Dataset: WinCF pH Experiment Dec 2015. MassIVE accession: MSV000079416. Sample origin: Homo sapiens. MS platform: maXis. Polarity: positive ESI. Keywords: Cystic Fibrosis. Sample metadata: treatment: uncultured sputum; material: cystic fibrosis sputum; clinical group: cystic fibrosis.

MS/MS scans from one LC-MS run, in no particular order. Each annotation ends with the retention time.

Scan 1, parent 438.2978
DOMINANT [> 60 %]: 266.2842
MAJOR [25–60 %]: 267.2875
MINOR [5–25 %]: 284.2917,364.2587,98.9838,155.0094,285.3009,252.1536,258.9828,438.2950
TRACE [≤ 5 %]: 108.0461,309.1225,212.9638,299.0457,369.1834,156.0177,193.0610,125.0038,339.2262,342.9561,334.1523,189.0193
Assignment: Likely formula C21H44NO6P ([M+H]+, ion C21H45NO6P+). Retention 6.6 min.
Assigned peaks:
- 438.2950 precursor
- 364.2587 C18H39NO4P+
- 339.2262 C16H36O5P+
- 284.2917 C18H38NO+
- 266.2842 C18H36N+
- 193.0610 C7H14O4P+
- 155.0094 C3H8O5P+
- 98.9838 H4O4P+

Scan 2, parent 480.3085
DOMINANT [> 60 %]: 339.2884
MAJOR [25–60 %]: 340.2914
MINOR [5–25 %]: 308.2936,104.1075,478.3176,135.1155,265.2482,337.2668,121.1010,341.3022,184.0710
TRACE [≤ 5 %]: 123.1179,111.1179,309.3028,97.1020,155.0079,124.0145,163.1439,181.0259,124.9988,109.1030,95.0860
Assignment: The ion is C23H47NO7P+. Retention 6.5 min.
Assigned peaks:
- 341.3022 C21H41O3+
- 339.2884 C21H39O3+
- 308.2936 C20H38NO+
- 135.1155 C10H15+
- 124.0145 C2H7NO3P+
- 121.1010 C9H13+
- 104.1075 C5H14NO+
- 97.1020 C7H13+

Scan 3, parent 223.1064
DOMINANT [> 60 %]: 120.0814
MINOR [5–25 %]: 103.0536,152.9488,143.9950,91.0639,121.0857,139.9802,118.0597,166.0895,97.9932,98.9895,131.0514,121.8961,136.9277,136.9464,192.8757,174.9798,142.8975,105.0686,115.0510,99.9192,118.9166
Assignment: Likely formula C11H14N2O3 ([M+H]+, ion C11H15N2O3+). Retention 1.2 min.
Assigned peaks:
- 120.0814 C8H10N+
- 105.0686 C8H9+
- 103.0536 C8H7+
Possible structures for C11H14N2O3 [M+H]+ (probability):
- 0.25 Glycyl-phenylalanine, NCC(=O)NC(Cc1ccccc1)C(=O)O
- 0.03 2-(methylcarbamoylamino)-3-phenylpropanoic acid, CNC(=O)NC(Cc1ccccc1)C(=O)O
- 0.72 other

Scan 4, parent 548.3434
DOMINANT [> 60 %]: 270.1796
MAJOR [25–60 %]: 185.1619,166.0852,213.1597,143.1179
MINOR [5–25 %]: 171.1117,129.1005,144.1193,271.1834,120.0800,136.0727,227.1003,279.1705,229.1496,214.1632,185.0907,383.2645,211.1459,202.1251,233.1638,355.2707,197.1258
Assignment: Likely formula C28H45N5O6 ([M+H]+, ion C28H46N5O6+). Retention 4.5 min.
Assigned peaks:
- 383.2645 C19H35N4O4+
- 279.1705 C15H23N2O3+
- 270.1796 C13H24N3O3+
- 233.1638 C14H21N2O+
- 213.1597 C11H21N2O2+
- 211.1459 C16H19+
- 185.0907 C8H13N2O3+
- 171.1117 C8H15N2O2+
- 166.0852 C9H12NO2+
- 143.1179 C7H15N2O+
- 120.0800 C8H10N+

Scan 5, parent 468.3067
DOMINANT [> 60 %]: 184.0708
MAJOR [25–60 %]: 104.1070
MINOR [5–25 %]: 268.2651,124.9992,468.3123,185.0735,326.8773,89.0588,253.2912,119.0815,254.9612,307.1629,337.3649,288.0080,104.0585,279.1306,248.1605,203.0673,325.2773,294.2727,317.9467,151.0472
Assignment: [M+H]+ of LPC 14:0, C22H46NO7P (rule-based lipid annotation). Branching and the place of the chain on the backbone are not determined. Retention 6.1 min.
Assigned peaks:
- 203.0673 C5H16O6P+
- 124.9992 C2H6O4P+
- 104.1070 C5H14NO+
- 89.0588 C4H9O2+
